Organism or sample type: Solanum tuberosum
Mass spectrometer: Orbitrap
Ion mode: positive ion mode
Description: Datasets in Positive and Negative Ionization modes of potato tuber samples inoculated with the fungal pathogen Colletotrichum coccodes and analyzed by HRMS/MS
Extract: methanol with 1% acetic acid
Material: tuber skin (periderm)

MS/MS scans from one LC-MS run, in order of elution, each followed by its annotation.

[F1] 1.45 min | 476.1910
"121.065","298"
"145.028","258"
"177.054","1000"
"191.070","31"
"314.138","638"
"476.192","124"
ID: Assigned ions: 314.138 C18H20NO4+, 177.054 C10H9O3+, 145.028 C9H5O2+, 121.065 C8H9O+. C24H30NO9+; most likely C24H29NO9 as [M+H]+. No structure assigned. Class: Organooxygen compounds. (p = 1.00).
Ranked candidates for C24H29NO9 [M+H]+: COc1cc(C=CC(=O)NCCc2ccc(O)cc2)ccc1OC1OC(CO)C(O)C(O)C1O, p=47%; N-feruloyl tyramine-4-O-glucoside, COc1cc(C=CC(=O)NCCc2ccc(OC3OC(CO)C(O)C(O)C3O)cc2)ccc1O, p=30%; none of these, p=23%

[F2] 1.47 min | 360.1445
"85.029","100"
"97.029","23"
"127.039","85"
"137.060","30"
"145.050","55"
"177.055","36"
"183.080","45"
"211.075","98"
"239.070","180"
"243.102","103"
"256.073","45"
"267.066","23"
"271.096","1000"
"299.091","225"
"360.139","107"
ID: Fragments: 299.091 C17H15O5+, 271.096 C16H15O4+, 239.070 C15H11O3+. Tentative composition C19H22NO6+. (p = 0.76)

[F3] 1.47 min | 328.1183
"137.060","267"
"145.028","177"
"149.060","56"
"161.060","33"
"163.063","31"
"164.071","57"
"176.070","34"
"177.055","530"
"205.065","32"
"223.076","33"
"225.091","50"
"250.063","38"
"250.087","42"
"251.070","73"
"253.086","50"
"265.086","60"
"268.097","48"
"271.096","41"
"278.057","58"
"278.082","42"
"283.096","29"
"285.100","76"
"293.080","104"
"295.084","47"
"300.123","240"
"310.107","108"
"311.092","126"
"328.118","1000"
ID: The ion is C18H18NO5+. (p = 0.95)

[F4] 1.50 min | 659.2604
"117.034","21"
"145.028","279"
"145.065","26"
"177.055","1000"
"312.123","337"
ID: Fragment formulas: 312.123 C18H18NO4+, 177.055 C10H9O3+, 145.028 C9H5O2+. The ion is C36H39N2O10+. (p = 0.94)

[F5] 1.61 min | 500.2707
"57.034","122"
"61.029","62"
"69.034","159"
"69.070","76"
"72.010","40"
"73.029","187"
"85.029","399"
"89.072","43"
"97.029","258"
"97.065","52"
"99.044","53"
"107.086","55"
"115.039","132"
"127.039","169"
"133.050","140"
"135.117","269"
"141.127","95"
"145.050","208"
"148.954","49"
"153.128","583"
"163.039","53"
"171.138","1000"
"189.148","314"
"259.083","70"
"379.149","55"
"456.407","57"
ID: Main product ions: 189.148 C10H21O3+, 171.138 C10H19O2+, 153.128 C10H17O+, 85.029 C4H5O2+. C21H42NO12+; most likely C21H38O12 as [M+NH4]+. No structure assigned. (p = 0.99)

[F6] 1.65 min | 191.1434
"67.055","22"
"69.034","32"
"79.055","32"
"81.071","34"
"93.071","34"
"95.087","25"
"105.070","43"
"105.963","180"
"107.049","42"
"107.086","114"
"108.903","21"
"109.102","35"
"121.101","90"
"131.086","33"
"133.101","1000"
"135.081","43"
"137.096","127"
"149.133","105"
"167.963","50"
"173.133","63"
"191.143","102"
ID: Fragments: 149.133 C11H17+, 137.096 C9H13O+, 133.101 C10H13+, 107.086 C8H11+. The ion is C13H19O+. (p = 1.00)

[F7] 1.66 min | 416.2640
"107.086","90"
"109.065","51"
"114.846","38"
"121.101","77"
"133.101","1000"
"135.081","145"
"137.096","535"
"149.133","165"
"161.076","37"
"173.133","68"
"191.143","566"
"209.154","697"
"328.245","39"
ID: Peaks explained: 209.154 C13H21O2+, 191.143 C13H19O+, 137.096 C9H13O+, 133.101 C10H13+. Tentative composition C21H38NO7+. (p = 0.76)

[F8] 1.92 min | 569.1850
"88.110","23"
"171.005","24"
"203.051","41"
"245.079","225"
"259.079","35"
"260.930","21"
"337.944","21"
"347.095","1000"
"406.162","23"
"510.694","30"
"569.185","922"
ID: Fragment formulas: 347.095 C12H20NaO10+, 245.079 C12H14NaO4+. C24H34NaO14+; most likely C24H34O14 as [M+Na]+. No structure assigned. (p = 0.98)

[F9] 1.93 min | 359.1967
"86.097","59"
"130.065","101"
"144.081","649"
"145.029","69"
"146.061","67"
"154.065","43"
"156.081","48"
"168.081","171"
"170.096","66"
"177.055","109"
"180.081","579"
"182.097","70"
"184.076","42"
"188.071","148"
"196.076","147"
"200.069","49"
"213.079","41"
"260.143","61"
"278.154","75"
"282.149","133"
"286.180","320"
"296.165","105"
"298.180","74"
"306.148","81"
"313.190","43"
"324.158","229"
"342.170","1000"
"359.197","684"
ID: Peaks explained: 342.170 C20H24NO4+, 286.180 C18H24NO2+, 188.071 C11H10NO2+, 180.081 C13H10N+, 168.081 C12H10N+, 144.081 C10H10N+. C20H27N2O4+; most likely C20H26N2O4 as [M+H]+. No structure assigned. (p = 0.85).
Ranked candidates for C20H26N2O4 [M+H]+: O=C(O)CCCCCCCC1NC(C(=O)O)Cc2c1[nH]c1ccccc21 (in silico), p=17%; none of these, p=83%

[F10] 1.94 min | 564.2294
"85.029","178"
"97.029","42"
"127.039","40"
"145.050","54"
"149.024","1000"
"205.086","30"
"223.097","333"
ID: C24H38NO14+; most likely C24H34O14 as [M+NH4]+. No structure assigned. This ion alone may not settle the call. (p = 0.92)

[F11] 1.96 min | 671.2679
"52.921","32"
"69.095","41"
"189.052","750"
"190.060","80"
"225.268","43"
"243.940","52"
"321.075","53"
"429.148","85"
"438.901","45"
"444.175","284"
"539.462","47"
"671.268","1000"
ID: C33H44NaO13+; most likely C33H44O13 as [M+Na]+. No structure assigned. (p = 0.93)

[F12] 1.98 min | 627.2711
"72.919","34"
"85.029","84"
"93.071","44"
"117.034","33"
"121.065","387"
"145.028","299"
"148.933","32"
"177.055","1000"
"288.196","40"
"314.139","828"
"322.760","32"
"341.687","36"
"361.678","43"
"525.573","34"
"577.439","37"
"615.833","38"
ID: Fragment formulas: 314.139 C18H20NO4+, 177.055 C10H9O3+, 121.065 C8H9O+. The ion is C36H39N2O8+. Class: Phenols. (p = 1.00)
